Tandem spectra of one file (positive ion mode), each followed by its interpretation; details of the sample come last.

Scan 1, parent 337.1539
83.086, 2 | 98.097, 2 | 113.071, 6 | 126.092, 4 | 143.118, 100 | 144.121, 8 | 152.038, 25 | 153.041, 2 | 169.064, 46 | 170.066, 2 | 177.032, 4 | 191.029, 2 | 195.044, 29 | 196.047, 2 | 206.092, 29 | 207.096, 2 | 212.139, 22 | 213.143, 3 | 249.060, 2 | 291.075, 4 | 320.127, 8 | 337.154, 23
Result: C12H25N4O5S+ fits the precursor and fragments; [M+H]+ of C12H24N4O5S. Structure not assigned. RT = 57 s.
Fragment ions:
- 113.071 C5H9N2O+
- 143.118 C7H15N2O+
- 152.038 C4H10NO3S+
- 195.044 C5H11N2O4S+
- 206.092 C10H12N3O2+
- 212.139 C10H18N3O2+
- 320.127 C12H22N3O5S+ loss of NH3
- 337.154 precursor

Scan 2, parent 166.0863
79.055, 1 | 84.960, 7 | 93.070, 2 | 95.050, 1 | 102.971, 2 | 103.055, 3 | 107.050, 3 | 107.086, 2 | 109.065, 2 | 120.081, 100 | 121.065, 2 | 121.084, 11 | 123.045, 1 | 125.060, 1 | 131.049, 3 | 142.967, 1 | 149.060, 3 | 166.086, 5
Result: Composition C9H12NO2+; not identified further. RT = 38 s.
Fragment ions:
- 120.081 C8H10N+ loss of CH2O2
- 166.086 precursor

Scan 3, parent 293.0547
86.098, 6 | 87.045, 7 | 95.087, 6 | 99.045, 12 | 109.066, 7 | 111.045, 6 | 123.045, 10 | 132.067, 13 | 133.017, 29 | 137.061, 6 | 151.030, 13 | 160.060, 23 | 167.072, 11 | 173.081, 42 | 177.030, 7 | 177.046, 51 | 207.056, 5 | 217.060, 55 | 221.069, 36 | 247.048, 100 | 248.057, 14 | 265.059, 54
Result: Unknown. RT = 41 s

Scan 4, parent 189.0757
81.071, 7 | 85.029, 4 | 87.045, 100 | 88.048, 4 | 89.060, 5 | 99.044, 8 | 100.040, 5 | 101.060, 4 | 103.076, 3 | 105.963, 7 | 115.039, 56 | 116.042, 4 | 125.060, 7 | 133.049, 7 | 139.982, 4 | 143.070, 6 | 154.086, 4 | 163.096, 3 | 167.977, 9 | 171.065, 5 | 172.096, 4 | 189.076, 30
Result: Composition C8H13O5+; not identified further. RT = 37 s.
Fragment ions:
- 81.071 C6H9+
- 85.029 C4H5O2+
- 87.045 C4H7O2+
- 89.060 C4H9O2+
- 99.044 C5H7O2+ loss of C3H6O3
- 115.039 C5H7O3+ loss of C3H6O2
- 125.060 C7H9O2+ loss of CH2O2 + H2O
- 133.049 C5H9O4+ loss of C3H4O
- 143.070 C7H11O3+ loss of CH2O2
- 171.065 C8H11O4+ loss of H2O
- 189.076 precursor

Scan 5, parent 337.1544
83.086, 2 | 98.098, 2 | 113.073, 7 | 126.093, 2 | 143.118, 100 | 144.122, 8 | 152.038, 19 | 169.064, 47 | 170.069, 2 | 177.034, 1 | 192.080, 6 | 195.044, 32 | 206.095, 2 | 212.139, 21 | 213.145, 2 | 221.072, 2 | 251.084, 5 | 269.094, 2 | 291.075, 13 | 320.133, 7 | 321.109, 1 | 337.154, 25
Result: Not annotated. RT = 63 s

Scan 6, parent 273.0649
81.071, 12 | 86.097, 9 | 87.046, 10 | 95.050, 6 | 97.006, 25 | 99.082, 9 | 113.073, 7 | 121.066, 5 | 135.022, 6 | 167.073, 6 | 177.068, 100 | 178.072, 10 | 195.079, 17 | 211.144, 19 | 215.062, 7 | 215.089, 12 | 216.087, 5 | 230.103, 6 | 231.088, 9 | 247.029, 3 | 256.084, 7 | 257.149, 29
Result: Unknown. RT = 45 s

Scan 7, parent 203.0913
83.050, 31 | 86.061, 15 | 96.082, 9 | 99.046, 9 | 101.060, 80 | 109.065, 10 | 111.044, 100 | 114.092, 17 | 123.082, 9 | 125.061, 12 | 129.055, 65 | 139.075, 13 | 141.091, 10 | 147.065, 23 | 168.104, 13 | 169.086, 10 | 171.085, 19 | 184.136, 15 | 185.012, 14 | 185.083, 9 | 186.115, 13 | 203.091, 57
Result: Composition C9H15O5+; not identified further. RT = 60 s.
Fragment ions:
- 83.050 C5H7O+
- 101.060 C5H9O2+
- 109.065 C7H9O+ loss of C2H6O4
- 111.044 C6H7O2+ loss of C3H8O3
- 129.055 C6H9O3+ loss of C3H6O2
- 139.075 C8H11O2+ loss of CH2O2 + H2O
- 141.091 C8H13O2+ loss of CH2O3
- 147.065 C6H11O4+ loss of C3H4O
- 203.091 precursor

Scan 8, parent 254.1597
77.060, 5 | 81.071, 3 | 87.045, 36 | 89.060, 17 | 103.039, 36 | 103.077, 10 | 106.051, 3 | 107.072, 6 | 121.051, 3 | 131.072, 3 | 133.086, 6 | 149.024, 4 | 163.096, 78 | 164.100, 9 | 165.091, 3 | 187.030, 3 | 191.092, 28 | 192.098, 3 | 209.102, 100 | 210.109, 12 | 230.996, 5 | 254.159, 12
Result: C10H24NO6+; most likely C10H20O6 as [M+NH4]+. No structure assigned. RT = 39 s.
Chance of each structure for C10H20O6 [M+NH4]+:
- ethyl 2-[2-[2-(2-hydroxyethoxy)ethoxy]ethoxy]acetate, CCOC(=O)COCCOCCOCCO (0.23)
- none of these (0.77)
Fragment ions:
- 77.060 C3H9O2+
- 87.045 C4H7O2+
- 89.060 C4H9O2+
- 103.039 C4H7O3+
- 163.096 C7H15O4+ loss of C3H9NO2
- 191.092 C8H15O5+ loss of C2H9NO
- 209.102 C8H17O6+ loss of C2H7N
- 254.159 precursor

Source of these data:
Source given for the study: environmental samples
Acquired on: Q Exactive
Study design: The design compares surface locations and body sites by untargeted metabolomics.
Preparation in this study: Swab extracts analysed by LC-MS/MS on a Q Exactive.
Material: car surface swab
Area: back
Project: MS Human habitat Group 3
Accession: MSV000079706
